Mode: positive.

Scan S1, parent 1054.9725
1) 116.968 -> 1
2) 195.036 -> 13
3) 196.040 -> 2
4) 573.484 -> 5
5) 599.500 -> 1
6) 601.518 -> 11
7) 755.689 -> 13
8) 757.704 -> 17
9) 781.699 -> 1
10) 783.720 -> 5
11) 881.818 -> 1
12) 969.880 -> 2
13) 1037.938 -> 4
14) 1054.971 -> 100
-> Ion formula probably C68H128NO6+. RT = 11.9 min.
Fragment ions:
599.500: C39H67O4+
601.518: C39H69O4+
755.689: C50H91O4+
757.704: C50H93O4+
783.720: C52H95O4+
969.880: C63H117O6+ (C5H11N lost)
1054.971: C68H128NO6+ (precursor)

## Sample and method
Source: Mus musculus
Strain: BKS (C57BLKS/J)
Treatment: high-fat diet (54% kcal lard)
Method: QTOF positive mode
Material: sciatic nerve
Genotype: db/+ heterozygote
Time: 36 weeks of age
Title: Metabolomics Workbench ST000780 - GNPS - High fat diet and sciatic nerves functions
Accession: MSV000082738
